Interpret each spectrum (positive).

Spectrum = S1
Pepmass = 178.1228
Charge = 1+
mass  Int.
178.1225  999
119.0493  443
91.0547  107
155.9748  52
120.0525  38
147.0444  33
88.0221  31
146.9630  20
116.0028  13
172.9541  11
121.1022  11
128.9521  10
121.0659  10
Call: The ion is C11H16NO+. (p = 1.00). Observed at 3.9 min.
Assigned peaks: m/z 91.0547 C7H7+ loss of C4H9NO; m/z 119.0493 C8H7O+ loss of C3H9N; m/z 178.1225 C11H16NO+ precursor

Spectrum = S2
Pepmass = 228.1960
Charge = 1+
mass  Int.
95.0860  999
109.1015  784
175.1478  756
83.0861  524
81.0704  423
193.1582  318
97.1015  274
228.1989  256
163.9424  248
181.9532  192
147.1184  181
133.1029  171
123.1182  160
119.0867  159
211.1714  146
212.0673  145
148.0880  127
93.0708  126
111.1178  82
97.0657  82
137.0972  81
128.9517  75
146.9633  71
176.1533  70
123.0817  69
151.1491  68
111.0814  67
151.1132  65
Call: The ion is C13H26NO2+. (p = 1.00). Observed at 4.2 min.
Assigned peaks: m/z 81.0704 C6H9+ loss of C7H17NO2; m/z 83.0861 C6H11+ loss of C7H15NO2; m/z 93.0708 C7H9+ loss of C6H17NO2; m/z 95.0860 C7H11+ loss of C6H15NO2; m/z 97.0657 C6H9O+ loss of C7H17NO; m/z 97.1015 C7H13+ loss of C6H13NO2; m/z 109.1015 C8H13+ loss of C5H13NO2; m/z 111.0814 C7H11O+ loss of C6H15NO; m/z 111.1178 C8H15+ loss of C5H11NO2; m/z 119.0867 C9H11+ loss of C4H15NO2; m/z 123.0817 C8H11O+ loss of C5H15NO; m/z 151.1491 C11H19+ loss of C2H7NO2; m/z 175.1478 C13H19+ loss of 2 H2O + NH3; m/z 228.1989 C13H26NO2+ precursor

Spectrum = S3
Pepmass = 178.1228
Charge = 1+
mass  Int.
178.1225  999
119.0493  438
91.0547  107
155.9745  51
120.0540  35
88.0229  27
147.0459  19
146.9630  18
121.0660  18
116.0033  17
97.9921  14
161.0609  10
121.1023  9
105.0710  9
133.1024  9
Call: The ion is C11H16NO+. (p = 1.00). Observed at 4.2 min.
Assigned peaks: m/z 91.0547 C7H7+ loss of C4H9NO; m/z 119.0493 C8H7O+ loss of C3H9N; m/z 121.0660 C8H9O+ loss of C3H7N; m/z 178.1225 C11H16NO+ precursor

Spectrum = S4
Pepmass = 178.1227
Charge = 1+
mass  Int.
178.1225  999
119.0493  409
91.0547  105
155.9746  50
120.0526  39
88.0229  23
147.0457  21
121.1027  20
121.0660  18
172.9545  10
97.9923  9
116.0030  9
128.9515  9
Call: The ion is C11H16NO+. (p = 1.00). Observed at 4.0 min.
Assigned peaks: m/z 91.0547 C7H7+ loss of C4H9NO; m/z 119.0493 C8H7O+ loss of C3H9N; m/z 121.0660 C8H9O+ loss of C3H7N; m/z 178.1225 C11H16NO+ precursor

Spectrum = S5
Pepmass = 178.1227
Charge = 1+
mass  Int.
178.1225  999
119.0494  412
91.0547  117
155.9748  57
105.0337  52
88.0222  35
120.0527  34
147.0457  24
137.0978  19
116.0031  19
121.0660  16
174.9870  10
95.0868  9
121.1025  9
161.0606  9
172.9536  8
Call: The ion is C11H16NO+. (p = 1.00). Observed at 3.8 min.
Assigned peaks: m/z 91.0547 C7H7+ loss of C4H9NO; m/z 105.0337 C7H5O+ loss of C4H11N; m/z 119.0494 C8H7O+ loss of C3H9N; m/z 178.1225 C11H16NO+ precursor

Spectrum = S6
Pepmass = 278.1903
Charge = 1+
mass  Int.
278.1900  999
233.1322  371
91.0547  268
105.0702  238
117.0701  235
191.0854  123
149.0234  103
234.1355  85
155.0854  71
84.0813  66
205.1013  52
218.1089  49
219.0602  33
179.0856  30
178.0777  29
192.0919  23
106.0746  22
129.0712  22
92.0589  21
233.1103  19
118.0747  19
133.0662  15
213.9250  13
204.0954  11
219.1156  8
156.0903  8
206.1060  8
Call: The ion is C20H24N+. Likely class: Dibenzocycloheptenes. (p = 1.00). Observed at 4.2 min.
Assigned peaks: m/z 84.0813 C5H10N+ loss of C15H14; m/z 91.0547 C7H7+ loss of C13H17N; m/z 105.0702 C8H9+ loss of C12H15N; m/z 117.0701 C9H9+ loss of C11H15N; m/z 129.0712 C10H9+ loss of C10H15N; m/z 155.0854 C12H11+ loss of C8H13N; m/z 179.0856 C14H11+ loss of C6H13N; m/z 191.0854 C15H11+ loss of C5H13N; m/z 205.1013 C16H13+ loss of C4H11N; m/z 218.1089 C17H14+•; m/z 233.1322 C18H17+ loss of C2H7N; m/z 278.1900 C20H24N+ precursor

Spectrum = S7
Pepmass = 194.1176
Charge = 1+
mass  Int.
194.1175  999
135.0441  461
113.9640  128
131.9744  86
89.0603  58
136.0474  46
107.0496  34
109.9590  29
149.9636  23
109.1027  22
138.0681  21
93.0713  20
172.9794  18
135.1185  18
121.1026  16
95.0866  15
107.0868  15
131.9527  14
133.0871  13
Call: The ion is C11H16NO2+. (p = 0.99). Observed at 4.1 min.
Assigned peaks: m/z 107.0496 C7H7O+ loss of C4H9NO; m/z 135.0441 C8H7O2+ loss of C3H9N; m/z 194.1175 C11H16NO2+ precursor

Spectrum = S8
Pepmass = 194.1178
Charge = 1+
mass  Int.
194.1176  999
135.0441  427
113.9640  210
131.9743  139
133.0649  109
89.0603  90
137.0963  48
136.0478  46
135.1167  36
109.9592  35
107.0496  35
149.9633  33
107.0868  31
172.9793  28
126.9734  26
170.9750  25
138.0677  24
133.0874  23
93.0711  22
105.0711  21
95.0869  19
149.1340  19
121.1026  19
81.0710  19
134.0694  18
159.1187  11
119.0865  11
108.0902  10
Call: The ion is C11H16NO2+. (p = 0.99). Observed at 3.7 min.
Assigned peaks: m/z 81.0710 C6H9+ loss of C5H7NO2; m/z 105.0711 C8H9+ loss of C3H7NO2; m/z 107.0496 C7H7O+ loss of C4H9NO; m/z 107.0868 C8H11+ loss of C3H5NO2; m/z 133.0649 C9H9O+ loss of C2H7NO; m/z 135.0441 C8H7O2+ loss of C3H9N; m/z 135.1167 C10H15+ loss of CHNO2; m/z 137.0963 C9H13O+ loss of C2H3NO; m/z 194.1176 C11H16NO2+ precursor

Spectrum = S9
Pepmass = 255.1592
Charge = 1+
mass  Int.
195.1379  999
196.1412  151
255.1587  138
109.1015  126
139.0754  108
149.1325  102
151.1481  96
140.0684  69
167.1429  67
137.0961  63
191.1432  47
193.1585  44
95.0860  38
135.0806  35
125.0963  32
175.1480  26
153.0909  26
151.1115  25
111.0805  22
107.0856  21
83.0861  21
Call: The ion is C14H23O4+. (p = 0.99). Observed at 4.3 min.
Assigned peaks: m/z 109.1015 C8H13+ loss of C6H10O4; m/z 137.0961 C9H13O+ loss of C5H10O3; m/z 139.0754 C8H11O2+ loss of C6H12O2; m/z 149.1325 C11H17+ loss of C3H6O4; m/z 151.1481 C11H19+ loss of C3H4O4; m/z 167.1429 C11H19O+ loss of C3H4O3; m/z 191.1432 C13H19O+ loss of CH2O2 + H2O; m/z 193.1585 C13H21O+ loss of CH2O3; m/z 195.1379 C12H19O2+ loss of C2H4O2; m/z 255.1587 C14H23O4+ precursor

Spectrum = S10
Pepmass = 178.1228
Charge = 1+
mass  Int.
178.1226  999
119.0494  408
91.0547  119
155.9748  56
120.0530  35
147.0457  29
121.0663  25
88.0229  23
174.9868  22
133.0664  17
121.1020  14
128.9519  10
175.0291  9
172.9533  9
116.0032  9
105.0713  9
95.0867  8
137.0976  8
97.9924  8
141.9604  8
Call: The ion is C11H16NO+. (p = 1.00). Observed at 3.6 min.
Assigned peaks: m/z 91.0547 C7H7+ loss of C4H9NO; m/z 119.0494 C8H7O+ loss of C3H9N; m/z 178.1226 C11H16NO+ precursor

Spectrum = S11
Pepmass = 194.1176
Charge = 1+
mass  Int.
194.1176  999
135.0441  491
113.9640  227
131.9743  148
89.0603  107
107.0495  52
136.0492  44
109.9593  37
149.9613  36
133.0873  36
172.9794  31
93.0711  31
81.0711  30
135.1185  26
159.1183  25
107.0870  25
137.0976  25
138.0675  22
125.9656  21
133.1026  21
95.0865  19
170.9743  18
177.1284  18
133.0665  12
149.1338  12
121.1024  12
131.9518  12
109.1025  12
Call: The ion is C11H16NO2+. (p = 0.99). Observed at 3.9 min.
Assigned peaks: m/z 93.0711 C7H9+ loss of C4H7NO2; m/z 107.0495 C7H7O+ loss of C4H9NO; m/z 135.0441 C8H7O2+ loss of C3H9N; m/z 194.1176 C11H16NO2+ precursor

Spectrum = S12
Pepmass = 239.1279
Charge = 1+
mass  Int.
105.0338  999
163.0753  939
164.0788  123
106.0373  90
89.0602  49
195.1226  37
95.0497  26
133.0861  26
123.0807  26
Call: Likely formula C13H18O4 ([M+H]+, ion C13H19O4+). Likely class: Benzene and substituted derivatives. (p = 0.99). Observed at 3.7 min.
Ranked candidates for C13H18O4 [M+H]+: 1-(2-hydroxypropoxy)propan-2-yl benzoate, CC(O)COCC(C)OC(=O)c1ccccc1, p=0.30; 3-(3-hydroxypropoxy)propyl benzoate, O=C(OCCCOCCCO)c1ccccc1, p=0.12; 2-(2-hydroxypropoxy)propyl benzoate, CC(O)COC(C)COC(=O)c1ccccc1, p=0.06; 1-(1-hydroxypropan-2-yloxy)propan-2-yl benzoate, CC(CO)OCC(C)OC(=O)c1ccccc1, p=0.06; 2-(1-hydroxypropan-2-yloxy)propyl benzoate, CC(CO)OC(C)COC(=O)c1ccccc1, p=0.03; other, p=0.43
Assigned peaks: m/z 89.0602 C4H9O2+ loss of C9H10O2; m/z 105.0338 C7H5O+ loss of C6H14O3; m/z 163.0753 C10H11O2+ loss of C3H8O2

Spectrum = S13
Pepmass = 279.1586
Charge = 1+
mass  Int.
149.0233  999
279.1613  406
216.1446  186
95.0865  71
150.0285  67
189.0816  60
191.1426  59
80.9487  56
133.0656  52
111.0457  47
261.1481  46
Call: Likely formula C16H22O4 ([M+H]+, ion C16H23O4+). Likely class: Benzene and substituted derivatives. (p = 0.96). Observed at 3.6 min.
Ranked candidates for C16H22O4 [M+H]+: Dibutyl phthalate, CCCCOC(=O)c1ccccc1C(=O)OCCCC, p=0.18; Diisobutyl phthalate, CC(C)COC(=O)c1ccccc1C(=O)OCC(C)C, p=0.04; other, p=0.78
Assigned peaks: m/z 95.0865 C7H11+ loss of C9H12O4; m/z 133.0656 C9H9O+ loss of C7H14O3; m/z 149.0233 C8H5O3+ loss of C8H18O; m/z 191.1426 C13H19O+ loss of C3H4O3; m/z 279.1613 C16H23O4+ precursor

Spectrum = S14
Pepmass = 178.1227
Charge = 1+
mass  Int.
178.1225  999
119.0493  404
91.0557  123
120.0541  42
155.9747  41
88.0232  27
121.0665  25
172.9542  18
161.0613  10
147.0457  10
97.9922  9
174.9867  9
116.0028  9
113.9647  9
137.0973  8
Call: The ion is C11H16NO+. (p = 1.00). Observed at 4.1 min.
Assigned peaks: m/z 119.0493 C8H7O+ loss of C3H9N; m/z 178.1225 C11H16NO+ precursor

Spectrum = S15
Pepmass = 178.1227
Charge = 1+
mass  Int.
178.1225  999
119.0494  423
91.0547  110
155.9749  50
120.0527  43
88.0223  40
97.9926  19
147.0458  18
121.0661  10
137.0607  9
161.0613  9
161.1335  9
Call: The ion is C11H16NO+. (p = 1.00). Observed at 4.3 min.
Assigned peaks: m/z 91.0547 C7H7+ loss of C4H9NO; m/z 119.0494 C8H7O+ loss of C3H9N; m/z 178.1225 C11H16NO+ precursor

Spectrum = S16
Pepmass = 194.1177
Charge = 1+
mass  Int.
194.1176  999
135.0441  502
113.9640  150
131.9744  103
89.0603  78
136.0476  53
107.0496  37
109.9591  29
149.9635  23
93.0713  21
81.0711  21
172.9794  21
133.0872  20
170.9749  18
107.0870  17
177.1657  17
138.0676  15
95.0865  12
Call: The ion is C11H16NO2+. (p = 0.99). Observed at 4.0 min.
Assigned peaks: m/z 107.0496 C7H7O+ loss of C4H9NO; m/z 135.0441 C8H7O2+ loss of C3H9N; m/z 194.1176 C11H16NO2+ precursor

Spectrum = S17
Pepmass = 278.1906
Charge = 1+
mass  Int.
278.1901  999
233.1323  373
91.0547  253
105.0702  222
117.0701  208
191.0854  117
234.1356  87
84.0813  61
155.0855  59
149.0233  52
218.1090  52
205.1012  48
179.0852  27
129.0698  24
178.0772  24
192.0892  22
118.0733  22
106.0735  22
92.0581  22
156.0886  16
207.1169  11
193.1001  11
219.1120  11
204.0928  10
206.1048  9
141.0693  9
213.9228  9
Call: The ion is C20H24N+. Likely class: Dibenzocycloheptenes. (p = 1.00). Observed at 4.0 min.
Assigned peaks: m/z 84.0813 C5H10N+ loss of C15H14; m/z 91.0547 C7H7+ loss of C13H17N; m/z 105.0702 C8H9+ loss of C12H15N; m/z 117.0701 C9H9+ loss of C11H15N; m/z 129.0698 C10H9+ loss of C10H15N; m/z 155.0855 C12H11+ loss of C8H13N; m/z 179.0852 C14H11+ loss of C6H13N; m/z 191.0854 C15H11+ loss of C5H13N; m/z 205.1012 C16H13+ loss of C4H11N; m/z 218.1090 C17H14+•; m/z 233.1323 C18H17+ loss of C2H7N; m/z 278.1901 C20H24N+ precursor

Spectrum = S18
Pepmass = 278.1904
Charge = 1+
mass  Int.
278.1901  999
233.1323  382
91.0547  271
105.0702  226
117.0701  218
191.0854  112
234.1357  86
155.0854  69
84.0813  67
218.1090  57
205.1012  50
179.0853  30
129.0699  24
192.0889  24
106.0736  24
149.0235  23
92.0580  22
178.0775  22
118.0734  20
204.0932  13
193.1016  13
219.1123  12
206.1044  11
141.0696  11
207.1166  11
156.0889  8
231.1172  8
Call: The ion is C20H24N+. Likely class: Dibenzocycloheptenes. (p = 1.00). Observed at 3.9 min.
Assigned peaks: m/z 84.0813 C5H10N+ loss of C15H14; m/z 91.0547 C7H7+ loss of C13H17N; m/z 105.0702 C8H9+ loss of C12H15N; m/z 117.0701 C9H9+ loss of C11H15N; m/z 129.0699 C10H9+ loss of C10H15N; m/z 155.0854 C12H11+ loss of C8H13N; m/z 179.0853 C14H11+ loss of C6H13N; m/z 191.0854 C15H11+ loss of C5H13N; m/z 205.1012 C16H13+ loss of C4H11N; m/z 218.1090 C17H14+•; m/z 233.1323 C18H17+ loss of C2H7N; m/z 278.1901 C20H24N+ precursor

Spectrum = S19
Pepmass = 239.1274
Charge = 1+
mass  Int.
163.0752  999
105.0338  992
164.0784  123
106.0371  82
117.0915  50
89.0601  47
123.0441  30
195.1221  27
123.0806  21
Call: Likely formula C13H18O4 ([M+H]+, ion C13H19O4+). Likely class: Benzene and substituted derivatives. (p = 0.99). Observed at 3.8 min.
Ranked candidates for C13H18O4 [M+H]+: 1-(2-hydroxypropoxy)propan-2-yl benzoate, CC(O)COCC(C)OC(=O)c1ccccc1, p=0.30; 3-(3-hydroxypropoxy)propyl benzoate, O=C(OCCCOCCCO)c1ccccc1, p=0.12; 2-(2-hydroxypropoxy)propyl benzoate, CC(O)COC(C)COC(=O)c1ccccc1, p=0.06; 1-(1-hydroxypropan-2-yloxy)propan-2-yl benzoate, CC(CO)OCC(C)OC(=O)c1ccccc1, p=0.06; 2-(1-hydroxypropan-2-yloxy)propyl benzoate, CC(CO)OC(C)COC(=O)c1ccccc1, p=0.03; other, p=0.43
Assigned peaks: m/z 89.0601 C4H9O2+ loss of C9H10O2; m/z 105.0338 C7H5O+ loss of C6H14O3; m/z 117.0915 C6H13O2+ loss of C7H6O2; m/z 163.0752 C10H11O2+ loss of C3H8O2

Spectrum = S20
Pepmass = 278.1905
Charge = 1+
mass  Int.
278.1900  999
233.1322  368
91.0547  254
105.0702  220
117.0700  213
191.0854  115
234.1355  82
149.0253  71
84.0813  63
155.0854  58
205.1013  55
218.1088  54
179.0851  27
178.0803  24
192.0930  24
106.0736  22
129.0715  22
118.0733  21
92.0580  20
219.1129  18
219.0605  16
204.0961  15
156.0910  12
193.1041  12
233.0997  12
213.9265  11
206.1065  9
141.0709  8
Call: The ion is C20H24N+. Likely class: Dibenzocycloheptenes. (p = 1.00). Observed at 4.1 min.
Assigned peaks: m/z 84.0813 C5H10N+ loss of C15H14; m/z 91.0547 C7H7+ loss of C13H17N; m/z 105.0702 C8H9+ loss of C12H15N; m/z 117.0700 C9H9+ loss of C11H15N; m/z 155.0854 C12H11+ loss of C8H13N; m/z 179.0851 C14H11+ loss of C6H13N; m/z 191.0854 C15H11+ loss of C5H13N; m/z 205.1013 C16H13+ loss of C4H11N; m/z 218.1088 C17H14+•; m/z 233.1322 C18H17+ loss of C2H7N; m/z 278.1900 C20H24N+ precursor

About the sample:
Listed for the study as a whole: Homo sapiens, environmental samples
Acquired on: Orbitrap (Q-Exactive)
Study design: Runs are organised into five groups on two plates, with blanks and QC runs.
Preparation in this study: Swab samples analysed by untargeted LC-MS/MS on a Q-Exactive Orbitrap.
Material: swab
